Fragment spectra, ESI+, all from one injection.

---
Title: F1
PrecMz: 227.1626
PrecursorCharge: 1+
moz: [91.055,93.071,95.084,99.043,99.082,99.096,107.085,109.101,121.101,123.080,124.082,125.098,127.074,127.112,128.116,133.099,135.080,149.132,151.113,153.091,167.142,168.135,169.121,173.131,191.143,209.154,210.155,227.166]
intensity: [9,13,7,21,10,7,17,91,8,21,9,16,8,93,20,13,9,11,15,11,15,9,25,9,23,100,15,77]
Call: Composition C13H23O3+; not identified further. Eluted at 178 s.
Assigned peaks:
- 227.166 = precursor
- 209.154 = C13H21O2+
- 191.143 = C13H19O+
- 173.131 = C13H17+
- 169.121 = C10H17O2+
- 167.142 = C11H19O+
- 153.091 = C9H13O2+
- 151.113 = C10H15O+
- 149.132 = C11H17+
- 127.112 = C8H15O+
- 127.074 = C7H11O2+
- 125.098 = C8H13O+
- 123.080 = C8H11O+
- 121.101 = C9H13+
- 109.101 = C8H13+
- 107.085 = C8H11+
- 99.082 = C6H11O+
- 99.043 = C5H7O2+
- 93.071 = C7H9+
- 91.055 = C7H7+

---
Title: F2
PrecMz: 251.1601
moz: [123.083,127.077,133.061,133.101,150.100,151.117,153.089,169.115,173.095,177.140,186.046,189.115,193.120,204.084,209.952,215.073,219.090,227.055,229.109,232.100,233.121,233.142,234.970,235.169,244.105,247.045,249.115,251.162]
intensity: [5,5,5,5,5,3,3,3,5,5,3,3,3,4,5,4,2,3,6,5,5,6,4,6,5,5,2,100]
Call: Not annotated. Eluted at 235 s.

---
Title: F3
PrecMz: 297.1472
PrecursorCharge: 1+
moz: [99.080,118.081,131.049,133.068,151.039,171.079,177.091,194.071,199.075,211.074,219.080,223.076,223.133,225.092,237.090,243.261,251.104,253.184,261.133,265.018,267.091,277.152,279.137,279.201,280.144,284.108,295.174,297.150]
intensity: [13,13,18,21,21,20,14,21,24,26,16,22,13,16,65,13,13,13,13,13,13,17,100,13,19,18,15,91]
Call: Tentative composition C19H21O3+. Eluted at 199 s.
Assigned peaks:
- 297.150 = precursor
- 279.137 = C19H19O2+
- 251.104 = C17H15O2+
- 237.090 = C16H13O2+
- 225.092 = C15H13O2+
- 223.076 = C15H11O2+
- 219.080 = C16H11O+
- 211.074 = C14H11O2+
- 199.075 = C13H11O2+
- 177.091 = C11H13O2+
- 171.079 = C12H11O+
- 151.039 = C8H7O3+
- 131.049 = C9H7O+
- 99.080 = C6H11O+

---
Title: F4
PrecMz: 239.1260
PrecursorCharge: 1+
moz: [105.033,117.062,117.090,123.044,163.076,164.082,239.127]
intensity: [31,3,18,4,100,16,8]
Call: Likely formula C13H18O4 ([M+H]+, ion C13H19O4+). Class: Benzene and substituted derivatives. Eluted at 247 s.
Structure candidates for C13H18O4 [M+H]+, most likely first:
- 0.30 1-(2-hydroxypropoxy)propan-2-yl benzoate, CC(O)COCC(C)OC(=O)c1ccccc1
- 0.12 3-(3-hydroxypropoxy)propyl benzoate, O=C(OCCCOCCCO)c1ccccc1
- 0.06 2-(2-hydroxypropoxy)propyl benzoate, CC(O)COC(C)COC(=O)c1ccccc1
- 0.06 1-(1-hydroxypropan-2-yloxy)propan-2-yl benzoate, CC(CO)OCC(C)OC(=O)c1ccccc1
- 0.03 2-(1-hydroxypropan-2-yloxy)propyl benzoate, CC(CO)OC(C)COC(=O)c1ccccc1
- 0.43 none of these
Assigned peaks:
- 239.127 = precursor
- 163.076 = C10H11O2+
- 117.090 = C6H13O2+
- 105.033 = C7H5O+

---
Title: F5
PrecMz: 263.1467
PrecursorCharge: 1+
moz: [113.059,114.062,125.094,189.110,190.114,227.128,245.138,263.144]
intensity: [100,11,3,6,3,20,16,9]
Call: Likely formula C12H22O6 ([M+H]+, ion C12H23O6+). Eluted at 181 s.
Assigned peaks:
- 245.138 = C12H21O5+
- 227.128 = C12H19O4+
- 189.110 = C9H17O4+
- 113.059 = C6H9O2+

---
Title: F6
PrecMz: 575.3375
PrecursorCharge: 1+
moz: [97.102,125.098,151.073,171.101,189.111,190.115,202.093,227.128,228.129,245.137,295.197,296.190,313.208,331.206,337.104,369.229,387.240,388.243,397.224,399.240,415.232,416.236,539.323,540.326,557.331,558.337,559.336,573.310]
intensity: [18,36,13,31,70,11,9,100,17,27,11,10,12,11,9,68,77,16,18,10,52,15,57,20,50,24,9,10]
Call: Likely formula C29H50O11 ([M+H]+, ion C29H51O11+). Class: Glycerolipids. Eluted at 309 s.
Assigned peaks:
- 557.331 = C29H49O10+
- 539.323 = C29H47O9+
- 415.232 = C21H35O8+
- 399.240 = C21H35O7+
- 397.224 = C21H33O7+
- 387.240 = C20H35O7+
- 369.229 = C20H33O6+
- 245.137 = C12H21O5+
- 227.128 = C12H19O4+
- 189.111 = C9H17O4+
- 171.101 = C9H15O3+
- 97.102 = C7H13+

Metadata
Source: Homo sapiens
Mass spectrometer: maXis
Time: Week 4
Material: skin swab, lower back
Method: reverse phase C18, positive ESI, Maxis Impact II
Clinical group: healthy
Study: Lululemon clothes study
